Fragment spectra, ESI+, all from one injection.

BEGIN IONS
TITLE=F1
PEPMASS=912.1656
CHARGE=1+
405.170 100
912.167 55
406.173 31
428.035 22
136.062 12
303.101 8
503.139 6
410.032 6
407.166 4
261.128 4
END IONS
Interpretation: [M+H]+ of C27H44N7O20P3S: 3-Hydroxy-3-methylglutaryl-CoA, CC(O)(CC(=O)O)CC(=O)SCCNC(=O)CCNC(=O)C(O)C(C)(C)COP(=O)(O)OP(=O)(O)OCC1OC(n2cnc3c(N)ncnc32)C(O)C1OP(=O)(O)O, or an isomer much like it. Likely class: Fatty Acyls. (p = 0.96). Elutes at 122 s. CE 15.
Possible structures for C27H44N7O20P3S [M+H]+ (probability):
  37% 3-Hydroxy-3-methylglutaryl-CoA, CC(O)(CC(=O)O)CC(=O)SCCNC(=O)CCNC(=O)C(O)C(C)(C)COP(=O)(O)OP(=O)(O)OCC1OC(n2cnc3c(N)ncnc32)C(O)C1OP(=O)(O)O
  5% CC(O)(CCC(=O)O)C(=O)SCCNC(=O)CCNC(=O)C(O)C(C)(C)COP(=O)(O)OP(=O)(O)OCC1OC(n2cnc3c(N)ncnc32)C(O)C1OP(=O)(O)O
  3% CC(O)(CCC(=O)SCCNC(=O)CCNC(=O)C(O)C(C)(C)COP(=O)(O)OP(=O)(O)OCC1OC(n2cnc3c(N)ncnc32)C(O)C1OP(=O)(O)O)C(=O)O
  55% something else

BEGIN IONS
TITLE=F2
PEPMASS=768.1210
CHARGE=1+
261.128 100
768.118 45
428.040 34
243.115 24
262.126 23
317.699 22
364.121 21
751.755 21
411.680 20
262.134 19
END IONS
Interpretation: [M+H]+ of C21H36N7O16P3S: Coenzyme a, CC(C)(COP(=O)(O)OP(=O)(O)OCC1OC(n2cnc3c(N)ncnc32)C(O)C1OP(=O)(O)O)C(O)C(=O)NCCC(=O)NCCS, or an isomer much like it. Likely class: Purine nucleotides. (p = 1.00). Elutes at 110 s. CE 15.
Possible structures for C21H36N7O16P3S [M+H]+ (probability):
  32% Coenzyme a, CC(C)(COP(=O)(O)OP(=O)(O)OCC1OC(n2cnc3c(N)ncnc32)C(O)C1OP(=O)(O)O)C(O)C(=O)NCCC(=O)NCCS
  25% CC(C)(COP(=O)(O)OP(=O)(O)OCC1OC(n2cnc3c(N)ncnc32)C(OP(=O)(O)O)C1O)C(O)C(=O)NCCC(=O)NCCS
  12% CC(C)(CC(O)C(=O)NCCC(=O)NCCS)OP(=O)(O)OP(=O)(O)OCC1OC(n2cnc3c(N)ncnc32)C(O)C1OP(=O)(O)O
  5% CC(C)(COP(=O)(OCC1OC(n2cnc3c(N)ncnc32)C(O)C1OP(=O)(O)O)OP(=O)(O)O)C(O)C(=O)NCCC(=O)NCCS
  26% something else

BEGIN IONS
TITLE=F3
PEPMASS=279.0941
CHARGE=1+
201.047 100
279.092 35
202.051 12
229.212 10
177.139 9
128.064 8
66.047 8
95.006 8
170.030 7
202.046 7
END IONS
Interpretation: Triphenylphosphine oxide, O=P(c1ccccc1)(c1ccccc1)c1ccccc1; C18H15OP, [M+H]+. No standard was run. Likely class: Benzene and substituted derivatives. (p = 1.00). Elutes at 453 s. CE 15.
Assigned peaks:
  201.047 = C12H10OP+ (loss of C6H6)
  279.092 = C18H16OP+ (precursor)
Possible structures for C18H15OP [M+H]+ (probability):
  100% Triphenylphosphine oxide, O=P(c1ccccc1)(c1ccccc1)c1ccccc1
  0% something else

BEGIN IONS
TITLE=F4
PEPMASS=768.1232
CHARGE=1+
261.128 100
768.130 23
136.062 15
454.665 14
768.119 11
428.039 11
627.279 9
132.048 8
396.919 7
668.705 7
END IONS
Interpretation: [M+H]+ of C21H36N7O16P3S: Coenzyme a, CC(C)(COP(=O)(O)OP(=O)(O)OCC1OC(n2cnc3c(N)ncnc32)C(O)C1OP(=O)(O)O)C(O)C(=O)NCCC(=O)NCCS, or an isomer much like it. Likely class: Purine nucleotides. (p = 1.00). Elutes at 121 s. CE 15.
Assigned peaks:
  132.048 = C5H10NOS+
  768.119 = C21H37N7O16P3S+ (precursor)
Possible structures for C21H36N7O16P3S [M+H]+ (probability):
  35% Coenzyme a, CC(C)(COP(=O)(O)OP(=O)(O)OCC1OC(n2cnc3c(N)ncnc32)C(O)C1OP(=O)(O)O)C(O)C(=O)NCCC(=O)NCCS
  22% CC(C)(COP(=O)(O)OP(=O)(O)OCC1OC(n2cnc3c(N)ncnc32)C(OP(=O)(O)O)C1O)C(O)C(=O)NCCC(=O)NCCS
  12% CC(C)(CC(O)C(=O)NCCC(=O)NCCS)OP(=O)(O)OP(=O)(O)OCC1OC(n2cnc3c(N)ncnc32)C(O)C1OP(=O)(O)O
  5% CC(C)(COP(=O)(OCC1OC(n2cnc3c(N)ncnc32)C(O)C1OP(=O)(O)O)OP(=O)(O)O)C(O)C(=O)NCCC(=O)NCCS
  26% something else

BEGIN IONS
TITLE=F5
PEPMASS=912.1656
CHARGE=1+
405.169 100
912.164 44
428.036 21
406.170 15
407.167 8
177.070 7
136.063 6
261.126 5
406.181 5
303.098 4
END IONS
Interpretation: [M+H]+ of C27H44N7O20P3S: 3-Hydroxy-3-methylglutaryl-CoA, CC(O)(CC(=O)O)CC(=O)SCCNC(=O)CCNC(=O)C(O)C(C)(C)COP(=O)(O)OP(=O)(O)OCC1OC(n2cnc3c(N)ncnc32)C(O)C1OP(=O)(O)O, or an isomer much like it. Likely class: Fatty Acyls. (p = 0.96). Elutes at 121 s. CE 15.
Possible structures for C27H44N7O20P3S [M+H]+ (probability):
  37% 3-Hydroxy-3-methylglutaryl-CoA, CC(O)(CC(=O)O)CC(=O)SCCNC(=O)CCNC(=O)C(O)C(C)(C)COP(=O)(O)OP(=O)(O)OCC1OC(n2cnc3c(N)ncnc32)C(O)C1OP(=O)(O)O
  5% CC(O)(CCC(=O)O)C(=O)SCCNC(=O)CCNC(=O)C(O)C(C)(C)COP(=O)(O)OP(=O)(O)OCC1OC(n2cnc3c(N)ncnc32)C(O)C1OP(=O)(O)O
  3% CC(O)(CCC(=O)SCCNC(=O)CCNC(=O)C(O)C(C)(C)COP(=O)(O)OP(=O)(O)OCC1OC(n2cnc3c(N)ncnc32)C(O)C1OP(=O)(O)O)C(=O)O
  55% something else

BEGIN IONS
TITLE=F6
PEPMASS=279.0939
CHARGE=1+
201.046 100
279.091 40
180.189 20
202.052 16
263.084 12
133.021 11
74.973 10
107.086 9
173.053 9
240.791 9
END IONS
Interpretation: Triphenylphosphine oxide, O=P(c1ccccc1)(c1ccccc1)c1ccccc1; C18H15OP, [M+H]+. No standard was run. Likely class: Benzene and substituted derivatives. (p = 1.00). Elutes at 388 s. CE 15.
Assigned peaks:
  201.046 = C12H10OP+ (loss of C6H6)
  279.091 = C18H16OP+ (precursor)
Possible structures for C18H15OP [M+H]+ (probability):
  100% Triphenylphosphine oxide, O=P(c1ccccc1)(c1ccccc1)c1ccccc1
  0% something else

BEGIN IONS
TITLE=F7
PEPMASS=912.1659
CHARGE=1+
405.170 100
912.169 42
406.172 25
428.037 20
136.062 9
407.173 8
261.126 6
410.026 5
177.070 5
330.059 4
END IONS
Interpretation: [M+H]+ of C27H44N7O20P3S: 3-Hydroxy-3-methylglutaryl-CoA, CC(O)(CC(=O)O)CC(=O)SCCNC(=O)CCNC(=O)C(O)C(C)(C)COP(=O)(O)OP(=O)(O)OCC1OC(n2cnc3c(N)ncnc32)C(O)C1OP(=O)(O)O, or an isomer much like it. Likely class: Fatty Acyls. (p = 0.99). Elutes at 111 s. CE 15.
Possible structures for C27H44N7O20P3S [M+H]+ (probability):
  38% 3-Hydroxy-3-methylglutaryl-CoA, CC(O)(CC(=O)O)CC(=O)SCCNC(=O)CCNC(=O)C(O)C(C)(C)COP(=O)(O)OP(=O)(O)OCC1OC(n2cnc3c(N)ncnc32)C(O)C1OP(=O)(O)O
  5% CC(O)(CCC(=O)O)C(=O)SCCNC(=O)CCNC(=O)C(O)C(C)(C)COP(=O)(O)OP(=O)(O)OCC1OC(n2cnc3c(N)ncnc32)C(O)C1OP(=O)(O)O
  3% CC(O)(CCC(=O)SCCNC(=O)CCNC(=O)C(O)C(C)(C)COP(=O)(O)OP(=O)(O)OCC1OC(n2cnc3c(N)ncnc32)C(O)C1OP(=O)(O)O)C(=O)O
  54% something else

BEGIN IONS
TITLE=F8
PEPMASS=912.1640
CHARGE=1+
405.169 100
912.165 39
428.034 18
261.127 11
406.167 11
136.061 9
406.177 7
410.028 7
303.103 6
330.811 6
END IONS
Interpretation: [M+H]+ of C27H44N7O20P3S: 3-Hydroxy-3-methylglutaryl-CoA, CC(O)(CC(=O)O)CC(=O)SCCNC(=O)CCNC(=O)C(O)C(C)(C)COP(=O)(O)OP(=O)(O)OCC1OC(n2cnc3c(N)ncnc32)C(O)C1OP(=O)(O)O, or an isomer much like it. Likely class: Fatty Acyls. (p = 0.95). Elutes at 131 s. CE 15.
Possible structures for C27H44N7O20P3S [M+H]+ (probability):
  36% 3-Hydroxy-3-methylglutaryl-CoA, CC(O)(CC(=O)O)CC(=O)SCCNC(=O)CCNC(=O)C(O)C(C)(C)COP(=O)(O)OP(=O)(O)OCC1OC(n2cnc3c(N)ncnc32)C(O)C1OP(=O)(O)O
  5% CC(O)(CCC(=O)O)C(=O)SCCNC(=O)CCNC(=O)C(O)C(C)(C)COP(=O)(O)OP(=O)(O)OCC1OC(n2cnc3c(N)ncnc32)C(O)C1OP(=O)(O)O
  3% CC(O)(CCC(=O)SCCNC(=O)CCNC(=O)C(O)C(C)(C)COP(=O)(O)OP(=O)(O)OCC1OC(n2cnc3c(N)ncnc32)C(O)C1OP(=O)(O)O)C(=O)O
  56% something else

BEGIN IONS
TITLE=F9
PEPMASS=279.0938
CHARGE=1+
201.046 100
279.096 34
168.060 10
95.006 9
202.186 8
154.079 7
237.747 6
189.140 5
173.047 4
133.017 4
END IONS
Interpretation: Triphenylphosphine oxide, O=P(c1ccccc1)(c1ccccc1)c1ccccc1; C18H15OP, [M+H]+. No standard was run. Likely class: Benzene and substituted derivatives. (p = 1.00). Elutes at 400 s. CE 15.
Assigned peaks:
  201.046 = C12H10OP+ (loss of C6H6)
Possible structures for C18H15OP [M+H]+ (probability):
  100% Triphenylphosphine oxide, O=P(c1ccccc1)(c1ccccc1)c1ccccc1
  0% something else

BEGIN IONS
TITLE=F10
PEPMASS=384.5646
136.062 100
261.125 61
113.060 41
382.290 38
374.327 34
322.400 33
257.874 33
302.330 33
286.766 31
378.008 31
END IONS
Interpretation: Not annotated. Elutes at 109 s. CE 15.

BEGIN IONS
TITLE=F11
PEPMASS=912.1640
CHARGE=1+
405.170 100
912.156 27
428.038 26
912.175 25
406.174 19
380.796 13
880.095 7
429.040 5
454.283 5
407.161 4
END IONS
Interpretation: [M+H]+ of C27H44N7O20P3S: 3-Hydroxy-3-methylglutaryl-CoA, CC(O)(CC(=O)O)CC(=O)SCCNC(=O)CCNC(=O)C(O)C(C)(C)COP(=O)(O)OP(=O)(O)OCC1OC(n2cnc3c(N)ncnc32)C(O)C1OP(=O)(O)O, or an isomer much like it. Likely class: Fatty Acyls. (p = 0.94). Elutes at 132 s. CE 15.
Possible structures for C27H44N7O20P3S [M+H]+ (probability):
  36% 3-Hydroxy-3-methylglutaryl-CoA, CC(O)(CC(=O)O)CC(=O)SCCNC(=O)CCNC(=O)C(O)C(C)(C)COP(=O)(O)OP(=O)(O)OCC1OC(n2cnc3c(N)ncnc32)C(O)C1OP(=O)(O)O
  5% CC(O)(CCC(=O)O)C(=O)SCCNC(=O)CCNC(=O)C(O)C(C)(C)COP(=O)(O)OP(=O)(O)OCC1OC(n2cnc3c(N)ncnc32)C(O)C1OP(=O)(O)O
  3% CC(O)(CCC(=O)SCCNC(=O)CCNC(=O)C(O)C(C)(C)COP(=O)(O)OP(=O)(O)OCC1OC(n2cnc3c(N)ncnc32)C(O)C1OP(=O)(O)O)C(=O)O
  56% something else

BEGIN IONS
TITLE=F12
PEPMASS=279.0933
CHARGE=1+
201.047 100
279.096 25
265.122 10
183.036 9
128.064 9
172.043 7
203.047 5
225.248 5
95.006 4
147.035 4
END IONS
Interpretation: Triphenylphosphine oxide, O=P(c1ccccc1)(c1ccccc1)c1ccccc1; C18H15OP, [M+H]+. No standard was run. Likely class: Benzene and substituted derivatives. (p = 1.00). Elutes at 57 s. CE 15.
Assigned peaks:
  201.047 = C12H10OP+ (loss of C6H6)
Possible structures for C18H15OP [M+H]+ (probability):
  100% Triphenylphosphine oxide, O=P(c1ccccc1)(c1ccccc1)c1ccccc1
  0% something else

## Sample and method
MS platform: Waters SYNAPT G2-S
